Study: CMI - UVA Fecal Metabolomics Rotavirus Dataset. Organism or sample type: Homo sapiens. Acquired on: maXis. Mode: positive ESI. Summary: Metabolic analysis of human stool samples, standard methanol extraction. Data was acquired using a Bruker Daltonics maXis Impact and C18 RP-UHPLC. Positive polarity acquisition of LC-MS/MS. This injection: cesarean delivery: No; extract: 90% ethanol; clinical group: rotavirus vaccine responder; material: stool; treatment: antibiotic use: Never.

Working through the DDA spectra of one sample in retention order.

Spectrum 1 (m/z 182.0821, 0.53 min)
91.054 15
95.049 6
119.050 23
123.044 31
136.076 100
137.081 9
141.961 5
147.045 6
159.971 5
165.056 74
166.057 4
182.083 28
Putatively Tyrosine (C9H11NO3, [M+H]+): NC(Cc1ccc(O)cc1)C(=O)O. Class: Organic acids and derivatives / Carboxylic acids and derivatives.
Peak assignments: 182.083: precursor; 165.056: C9H9O3+ (loss of NH3); 147.045: C9H7O2+ (loss of H2O + NH3); 136.076: C8H10NO+ (loss of CH2O2); 123.044: C7H7O2+ (loss of C2H5NO); 119.050: C8H7O+ (loss of CH5NO2); 95.049: C6H7O+ (loss of C3H5NO2); 91.054: C7H7+ (loss of C2H5NO3)

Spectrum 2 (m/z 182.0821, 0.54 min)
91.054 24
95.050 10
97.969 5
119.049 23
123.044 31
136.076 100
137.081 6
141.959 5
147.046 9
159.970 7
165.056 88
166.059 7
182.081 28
The ion is best explained as C9H12NO3+.
Peak assignments: 182.081: precursor; 165.056: C9H9O3+ (loss of NH3); 136.076: C8H10NO+ (loss of CH2O2); 123.044: C7H7O2+ (loss of C2H5NO); 119.049: C8H7O+ (loss of CH5NO2); 95.050: C6H7O+ (loss of C3H5NO2); 91.054: C7H7+ (loss of C2H5NO3)

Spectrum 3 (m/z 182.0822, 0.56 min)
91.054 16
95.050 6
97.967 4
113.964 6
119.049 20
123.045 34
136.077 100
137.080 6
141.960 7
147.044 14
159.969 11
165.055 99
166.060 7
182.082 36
Neutral formula C9H11NO3 ([M+H]+); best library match Tyrosine, SMILES NC(Cc1ccc(O)cc1)C(=O)O. Compound class: Organic acids and derivatives / Carboxylic acids and derivatives.
Peak assignments: 182.082: precursor; 165.055: C9H9O3+ (loss of NH3); 147.044: C9H7O2+ (loss of H2O + NH3); 136.077: C8H10NO+ (loss of CH2O2); 123.045: C7H7O2+ (loss of C2H5NO); 119.049: C8H7O+ (loss of CH5NO2); 95.050: C6H7O+ (loss of C3H5NO2); 91.054: C7H7+ (loss of C2H5NO3)

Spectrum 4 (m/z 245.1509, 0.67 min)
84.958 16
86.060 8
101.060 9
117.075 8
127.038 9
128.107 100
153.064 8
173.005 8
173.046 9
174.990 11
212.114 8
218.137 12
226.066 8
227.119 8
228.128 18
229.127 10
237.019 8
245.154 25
Composition C11H21N2O4+; not identified further.
Peak assignments: 128.107: C7H14NO+; 101.060: C5H9O2+; 86.060: C4H8NO+

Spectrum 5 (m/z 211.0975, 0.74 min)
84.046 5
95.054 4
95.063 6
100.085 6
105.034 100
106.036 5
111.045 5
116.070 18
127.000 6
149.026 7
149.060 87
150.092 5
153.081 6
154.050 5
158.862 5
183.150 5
C11H15O4+; most likely C11H14O4 as [M+H]+. No structure assigned. Likely class: Benzene and substituted derivatives.
Chance of each structure for C11H14O4 [M+H]+: 0.30 2-(2-Hydroxyethoxy)ethyl benzoate, O=C(OCCOCCO)c1ccccc1; 0.20 2-(methoxymethoxy)ethyl benzoate, COCOCCOC(=O)c1ccccc1; 0.08 2-(1-hydroxyethoxy)ethyl benzoate, CC(O)OCCOC(=O)c1ccccc1; 0.42 not listed
Peak assignments: 149.060: C9H9O2+ (loss of C2H6O2); 111.045: C6H7O2+; 105.034: C7H5O+
